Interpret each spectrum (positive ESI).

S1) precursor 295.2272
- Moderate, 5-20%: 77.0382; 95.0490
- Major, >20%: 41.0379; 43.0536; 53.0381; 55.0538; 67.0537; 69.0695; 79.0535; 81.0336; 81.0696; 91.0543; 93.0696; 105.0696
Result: The ion is C18H31O3+. Estimated probability 1.00. RT = 3.2 min.
Fragment ions: m/z 41.0379 C3H5+; m/z 43.0536 C3H7+; m/z 53.0381 C4H5+; m/z 55.0538 C4H7+; m/z 67.0537 C5H7+; m/z 69.0695 C5H9+; m/z 77.0382 C6H5+; m/z 79.0535 C6H7+; m/z 81.0336 C5H5O+; m/z 81.0696 C6H9+; m/z 91.0543 C7H7+; m/z 93.0696 C7H9+; m/z 95.0490 C6H7O+; m/z 105.0696 C8H9+ (C10H22O3 lost)

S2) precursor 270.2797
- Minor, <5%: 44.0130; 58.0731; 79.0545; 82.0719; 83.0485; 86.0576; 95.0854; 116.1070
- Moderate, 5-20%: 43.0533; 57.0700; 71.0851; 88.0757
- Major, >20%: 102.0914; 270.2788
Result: C17H36NO+; most likely C17H35NO as [M+H]+. No structure assigned. Estimated probability 0.98. RT = 4.7 min.
Ranked candidates for C17H35NO [M+H]+: 4-tridecylmorpholine, CCCCCCCCCCCCCN1CCOCC1: 29%; Capsi-amide, CC(=O)NCCCCCCCCCCCCC(C)C: 4%; other: 67%
Fragment ions: m/z 43.0533 C3H7+; m/z 44.0130 CH2NO+; m/z 57.0700 C4H9+; m/z 71.0851 C5H11+ (C12H25NO lost); m/z 79.0545 C6H7+ (C11H29NO lost); m/z 83.0485 C5H7O+ (C12H29N lost); m/z 88.0757 C4H10NO+ (C13H26 lost); m/z 95.0854 C7H11+ (C10H25NO lost); m/z 102.0914 C5H12NO+ (C12H24 lost); m/z 116.1070 C6H14NO+ (C11H22 lost); m/z 270.2788 C17H36NO+ (precursor)

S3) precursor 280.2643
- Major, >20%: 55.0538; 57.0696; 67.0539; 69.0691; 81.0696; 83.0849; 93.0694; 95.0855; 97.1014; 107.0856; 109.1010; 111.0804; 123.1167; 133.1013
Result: The ion is C18H34NO+. Likely class: Fatty Acyls. Estimated probability 1.00. RT = 3.9 min.
Fragment ions: m/z 55.0538 C4H7+; m/z 57.0696 C4H9+; m/z 67.0539 C5H7+; m/z 69.0691 C5H9+; m/z 81.0696 C6H9+ (C12H25NO lost); m/z 83.0849 C6H11+ (C12H23NO lost); m/z 93.0694 C7H9+ (C11H25NO lost); m/z 95.0855 C7H11+ (C11H23NO lost); m/z 97.1014 C7H13+ (C11H21NO lost); m/z 107.0856 C8H11+ (C10H23NO lost); m/z 109.1010 C8H13+ (C10H21NO lost); m/z 111.0804 C7H11O+ (C11H23N lost); m/z 123.1167 C9H15+ (C9H19NO lost); m/z 133.1013 C10H13+ (C8H21NO lost)

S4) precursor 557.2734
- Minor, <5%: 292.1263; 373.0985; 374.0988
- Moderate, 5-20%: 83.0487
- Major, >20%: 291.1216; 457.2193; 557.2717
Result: C29H42NaO9+; most likely C29H42O9 as [M+Na]+. No structure assigned. Estimated probability 0.93. RT = 5.2 min.
Fragment ions: m/z 83.0487 C5H7O+; m/z 291.1216 C16H19O5+; m/z 557.2717 C29H42NaO9+ (precursor)

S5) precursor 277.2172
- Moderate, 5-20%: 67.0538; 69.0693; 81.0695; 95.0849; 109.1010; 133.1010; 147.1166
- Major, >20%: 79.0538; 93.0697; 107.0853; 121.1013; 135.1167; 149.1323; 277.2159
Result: The ion is C18H29O2+. Estimated probability 1.00. RT = 2.6 min.
Fragment ions: m/z 67.0538 C5H7+; m/z 69.0693 C5H9+; m/z 79.0538 C6H7+ (C12H22O2 lost); m/z 81.0695 C6H9+ (C12H20O2 lost); m/z 93.0697 C7H9+ (C11H20O2 lost); m/z 95.0849 C7H11+ (C11H18O2 lost); m/z 107.0853 C8H11+ (C10H18O2 lost); m/z 109.1010 C8H13+ (C10H16O2 lost); m/z 121.1013 C9H13+ (C9H16O2 lost); m/z 133.1010 C10H13+ (C8H16O2 lost); m/z 135.1167 C10H15+ (C8H14O2 lost); m/z 147.1166 C11H15+ (C7H14O2 lost); m/z 149.1323 C11H17+ (C7H12O2 lost); m/z 277.2159 C18H29O2+ (precursor)

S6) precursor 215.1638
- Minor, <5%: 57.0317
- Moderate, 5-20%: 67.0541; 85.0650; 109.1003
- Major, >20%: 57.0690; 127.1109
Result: The ion is C12H23O3+. Estimated probability 0.99. RT = 4.4 min.
Fragment ions: m/z 57.0690 C4H9+ (C8H14O3 lost); m/z 67.0541 C5H7+ (C7H16O3 lost); m/z 85.0650 C5H9O+ (C7H14O2 lost); m/z 109.1003 C8H13+ (C4H10O3 lost); m/z 127.1109 C8H15O+ (C4H8O2 lost)

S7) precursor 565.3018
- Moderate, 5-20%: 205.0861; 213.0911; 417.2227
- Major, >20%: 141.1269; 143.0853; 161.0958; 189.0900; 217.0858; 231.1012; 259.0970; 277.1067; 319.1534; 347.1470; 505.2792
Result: C30H45O10+; most likely C30H44O10 as [M+H]+. No structure assigned. Estimated probability 0.95. RT = 4.6 min.
Fragment ions: m/z 141.1269 C9H17O+; m/z 143.0853 C11H11+; m/z 161.0958 C11H13O+; m/z 189.0900 C12H13O2+; m/z 205.0861 C12H13O3+; m/z 213.0911 C14H13O2+; m/z 217.0858 C13H13O3+; m/z 231.1012 C14H15O3+; m/z 259.0970 C15H15O4+; m/z 277.1067 C15H17O5+; m/z 319.1534 C18H23O5+; m/z 347.1470 C19H23O6+; m/z 505.2792 C28H41O8+ (C2H4O2 lost)

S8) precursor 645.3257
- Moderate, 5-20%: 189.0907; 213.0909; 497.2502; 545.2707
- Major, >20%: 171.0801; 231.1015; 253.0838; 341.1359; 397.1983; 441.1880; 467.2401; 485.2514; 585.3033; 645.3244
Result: C33H50NaO11+; most likely C33H50O11 as [M+Na]+. No structure assigned. Likely class: Carboxylic acids and derivatives. Estimated probability 0.99. RT = 4.5 min.
Ranked candidates for C33H50O11 [M+Na]+: CC=C(C)C(=O)OC1C(C)=C2C(C1OC(=O)CCCCCCC)C(C)(OC(C)=O)CC(OC(=O)CCC)C1(O)CC(O)OC21 (in silico): 6%; CC=C(C)C(=O)OC1C(C)=C2C(C1OC(=O)CCCCCCC)C(C)(OC(C)=O)CC(OC(=O)CCC)C1(O)C(O)COC21 (in silico): 4%; other: 90%
Fragment ions: m/z 171.0801 C12H11O+; m/z 189.0907 C12H13O2+; m/z 213.0909 C14H13O2+; m/z 231.1015 C14H15O3+; m/z 253.0838 C14H14NaO3+; m/z 441.1880 C23H30NaO7+; m/z 467.2401 C26H36NaO6+ (C7H14O5 lost); m/z 497.2502 C27H38NaO7+ (C6H12O4 lost); m/z 585.3033 C31H46NaO9+ (C2H4O2 lost); m/z 645.3244 C33H50NaO11+ (precursor)

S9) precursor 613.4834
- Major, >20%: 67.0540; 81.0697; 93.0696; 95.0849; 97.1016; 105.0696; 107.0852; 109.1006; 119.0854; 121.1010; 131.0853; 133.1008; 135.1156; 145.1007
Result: C39H65O5+; most likely C39H64O5 as [M+H]+. No structure assigned. Likely class: Glycerolipids. Estimated probability 0.95. RT = 5.6 min.
Fragment ions: m/z 67.0540 C5H7+; m/z 81.0697 C6H9+; m/z 93.0696 C7H9+; m/z 95.0849 C7H11+; m/z 97.1016 C7H13+; m/z 105.0696 C8H9+; m/z 107.0852 C8H11+; m/z 109.1006 C8H13+; m/z 119.0854 C9H11+; m/z 121.1010 C9H13+; m/z 131.0853 C10H11+; m/z 133.1008 C10H13+; m/z 135.1156 C10H15+; m/z 145.1007 C11H13+

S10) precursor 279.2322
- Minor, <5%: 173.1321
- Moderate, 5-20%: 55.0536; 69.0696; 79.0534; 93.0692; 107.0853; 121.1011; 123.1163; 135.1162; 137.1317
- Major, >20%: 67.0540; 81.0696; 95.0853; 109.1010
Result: The ion is C18H31O2+. Likely class: Fatty Acyls. Estimated probability 1.00. RT = 2.9 min.
Fragment ions: m/z 55.0536 C4H7+; m/z 67.0540 C5H7+; m/z 69.0696 C5H9+; m/z 79.0534 C6H7+; m/z 81.0696 C6H9+ (C12H22O2 lost); m/z 93.0692 C7H9+ (C11H22O2 lost); m/z 95.0853 C7H11+ (C11H20O2 lost); m/z 107.0853 C8H11+ (C10H20O2 lost); m/z 109.1010 C8H13+ (C10H18O2 lost); m/z 121.1011 C9H13+ (C9H18O2 lost); m/z 123.1163 C9H15+ (C9H16O2 lost); m/z 135.1162 C10H15+ (C8H16O2 lost); m/z 137.1317 C10H17+ (C8H14O2 lost)

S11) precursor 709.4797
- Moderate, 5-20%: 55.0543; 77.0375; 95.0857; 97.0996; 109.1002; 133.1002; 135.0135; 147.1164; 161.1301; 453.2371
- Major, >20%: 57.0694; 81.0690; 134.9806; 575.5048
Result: C38H71NaO8P+; most likely C38H71O8P as [M+Na]+. No structure assigned. Likely class: Glycerophospholipids. Estimated probability 0.91. RT = 9.8 min.
Ranked candidates for C38H71O8P [M+Na]+: CCCCCC=CCC=CCCCCCCCC(=O)OC(COC(=O)CCCCCCCCCCCCCCC)COP(=O)(O)OC: 30%; CCCCCCC=CCC=CCCCCCCCC(=O)OC(COC(=O)CCCCCCCCCCCCCC)COP(=O)(O)OC: 8%; CCCCC=CCC=CCCCCCCCC(=O)OC(COC(=O)CCCCCCCCCCCCCCCC)COP(=O)(O)OC: 4%; CCCCCC=CCC=CCCCCCCCCCC(=O)OC(COC(=O)CCCCCCCCCCCCC)COP(=O)(O)OC: 4%; CCCCCC=CCC=CCCCCCCCC(=O)OCC(COP(=O)(O)OC)OC(=O)CCCCCCCCCCCCCCC (in silico): 3%; other: 51%
Fragment ions: m/z 55.0543 C4H7+; m/z 57.0694 C4H9+; m/z 77.0375 C6H5+; m/z 81.0690 C6H9+; m/z 95.0857 C7H11+; m/z 109.1002 C8H13+; m/z 133.1002 C10H13+; m/z 134.9806 CH5NaO4P+; m/z 147.1164 C11H15+; m/z 453.2371 C22H39NaO6P+; m/z 575.5048 C37H67O4+ (CH4NaO4P lost)

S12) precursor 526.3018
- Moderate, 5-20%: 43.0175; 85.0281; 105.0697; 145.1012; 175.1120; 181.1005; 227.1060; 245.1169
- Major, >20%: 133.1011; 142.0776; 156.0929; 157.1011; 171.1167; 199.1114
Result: C27H44NO9+; most likely C27H40O9 as [M+NH4]+. No structure assigned. Estimated probability 0.95. RT = 3.0 min.
Fragment ions: m/z 43.0175 C2H3O+; m/z 85.0281 C4H5O2+; m/z 105.0697 C8H9+; m/z 133.1011 C10H13+; m/z 142.0776 C11H10+•; m/z 145.1012 C11H13+; m/z 156.0929 C12H12+•; m/z 157.1011 C12H13+; m/z 171.1167 C13H15+; m/z 175.1120 C12H15O+; m/z 181.1005 C14H13+; m/z 199.1114 C14H15O+; m/z 227.1060 C15H15O2+; m/z 245.1169 C15H17O3+

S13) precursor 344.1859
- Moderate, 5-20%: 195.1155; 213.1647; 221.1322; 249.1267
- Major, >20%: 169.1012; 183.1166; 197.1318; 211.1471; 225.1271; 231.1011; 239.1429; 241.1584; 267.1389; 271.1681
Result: The ion is C20H26NO4+. Estimated probability 1.00. RT = 2.8 min.
Fragment ions: m/z 169.1012 C13H13+ (C7H13NO4 lost); m/z 183.1166 C14H15+ (C6H11NO4 lost); m/z 195.1155 C15H15+ (C5H11NO4 lost); m/z 197.1318 C15H17+ (C5H9NO4 lost); m/z 211.1471 C16H19+ (C4H7NO4 lost); m/z 221.1322 C17H17+ (C3H9NO4 lost); m/z 225.1271 C16H17O+ (C4H9NO3 lost); m/z 231.1011 C14H15O3+ (C6H11NO lost); m/z 239.1429 C17H19O+ (C3H7NO3 lost); m/z 241.1584 C17H21O+ (C3H5NO3 lost); m/z 249.1267 C18H17O+ (C2H9NO3 lost); m/z 271.1681 C18H23O2+ (C2H3NO2 lost)

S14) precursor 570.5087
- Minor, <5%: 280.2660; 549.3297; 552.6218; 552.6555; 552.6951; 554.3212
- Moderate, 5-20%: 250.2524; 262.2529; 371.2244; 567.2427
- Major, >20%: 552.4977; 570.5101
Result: The ion is C34H68NO5+. Estimated probability 0.96. RT = 6.7 min.
Fragment ions: m/z 250.2524 C17H32N+; m/z 262.2529 C18H32N+; m/z 552.4977 C34H66NO4+ (H2O lost); m/z 570.5101 C34H68NO5+ (precursor)

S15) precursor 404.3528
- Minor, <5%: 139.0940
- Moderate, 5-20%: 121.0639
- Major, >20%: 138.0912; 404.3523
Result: C26H46NO2+; most likely C26H45NO2 as [M+H]+. No structure assigned. Likely class: Phenols. Estimated probability 0.95. RT = 5.4 min.
Fragment ions: m/z 121.0639 C8H9O+; m/z 138.0912 C8H12NO+; m/z 404.3523 C26H46NO2+ (precursor)

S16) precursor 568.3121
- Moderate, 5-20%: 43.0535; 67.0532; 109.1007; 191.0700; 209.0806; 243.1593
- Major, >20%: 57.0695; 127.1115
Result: C29H46NO10+; most likely C29H42O10 as [M+NH4]+. No structure assigned. Likely class: Benzodioxoles. Estimated probability 0.93. RT = 4.4 min.
Ranked candidates for C29H42O10 [M+NH4]+: Neohelmanthicin B, CC=C(C)C(=O)OC(c1cc(OC)c2c(c1)OCO2)C(C)OC(=O)C(C)(O)C(C)OC(=O)CCCCCCC: 35%; other: 65%
Fragment ions: m/z 43.0535 C3H7+; m/z 57.0695 C4H9+; m/z 67.0532 C5H7+; m/z 109.1007 C8H13+; m/z 127.1115 C8H15O+; m/z 191.0700 C11H11O3+; m/z 209.0806 C11H13O4+; m/z 243.1593 C13H23O4+

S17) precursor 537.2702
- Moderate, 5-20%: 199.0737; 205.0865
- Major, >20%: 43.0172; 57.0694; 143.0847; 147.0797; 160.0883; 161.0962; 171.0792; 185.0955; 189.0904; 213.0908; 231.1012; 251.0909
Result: The ion is C28H41O10+. Estimated probability 0.93. RT = 3.9 min.
Fragment ions: m/z 43.0172 C2H3O+; m/z 57.0694 C4H9+; m/z 143.0847 C11H11+; m/z 147.0797 C10H11O+; m/z 160.0883 C11H12O+•; m/z 161.0962 C11H13O+; m/z 171.0792 C12H11O+; m/z 185.0955 C13H13O+; m/z 189.0904 C12H13O2+; m/z 205.0865 C12H13O3+; m/z 213.0908 C14H13O2+; m/z 231.1012 C14H15O3+; m/z 251.0909 C13H15O5+

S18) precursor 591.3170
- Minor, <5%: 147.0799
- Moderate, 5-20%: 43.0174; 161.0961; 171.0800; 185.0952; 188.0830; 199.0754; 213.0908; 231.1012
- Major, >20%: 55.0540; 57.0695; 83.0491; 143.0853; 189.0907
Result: The ion is C32H47O10+. Estimated probability 0.97. RT = 4.2 min.
Fragment ions: m/z 43.0174 C2H3O+; m/z 55.0540 C4H7+; m/z 57.0695 C4H9+; m/z 83.0491 C5H7O+; m/z 143.0853 C11H11+; m/z 147.0799 C10H11O+; m/z 161.0961 C11H13O+; m/z 171.0800 C12H11O+; m/z 185.0952 C13H13O+; m/z 189.0907 C12H13O2+; m/z 199.0754 C13H11O2+; m/z 213.0908 C14H13O2+; m/z 231.1012 C14H15O3+

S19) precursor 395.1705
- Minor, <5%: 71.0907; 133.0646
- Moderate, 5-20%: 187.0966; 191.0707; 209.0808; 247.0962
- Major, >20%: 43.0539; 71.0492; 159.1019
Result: Tentative composition C20H27O8+. Estimated probability 0.51. RT = 3.1 min.
Ranked candidates for C20H28O9 [M+H-H2O]+: CCCC(=O)OC(C)C(C)(O)C(=O)OC(C)C(O)c1cc(OC)c2c(c1)OCO2: 18%; other: 82%
Fragment ions: m/z 43.0539 C3H7+; m/z 71.0492 C4H7O+; m/z 133.0646 C9H9O+; m/z 159.1019 C8H15O3+; m/z 187.0966 C9H15O4+; m/z 191.0707 C11H11O3+; m/z 209.0808 C11H13O4+ (C9H14O4 lost); m/z 247.0962 C14H15O4+ (C6H12O4 lost)

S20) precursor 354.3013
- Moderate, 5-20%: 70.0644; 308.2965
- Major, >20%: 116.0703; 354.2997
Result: C21H40NO3+; most likely C21H39NO3 as [M+H]+. No structure assigned. Likely class: Carboxylic acids and derivatives. Estimated probability 0.98. RT = 4.6 min.
Ranked candidates for C21H39NO3 [M+H]+: N-Palmitoyl proline, CCCCCCCCCCCCCCCC(=O)N1CCCC1C(=O)O: 47%; other: 53%
Fragment ions: m/z 70.0644 C4H8N+; m/z 116.0703 C5H10NO2+; m/z 354.2997 C21H40NO3+ (precursor)

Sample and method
Sample origin: Thapsia garganica
Preparation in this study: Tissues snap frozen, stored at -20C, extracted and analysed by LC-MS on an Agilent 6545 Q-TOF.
Title: Thapsia Chemical Defense
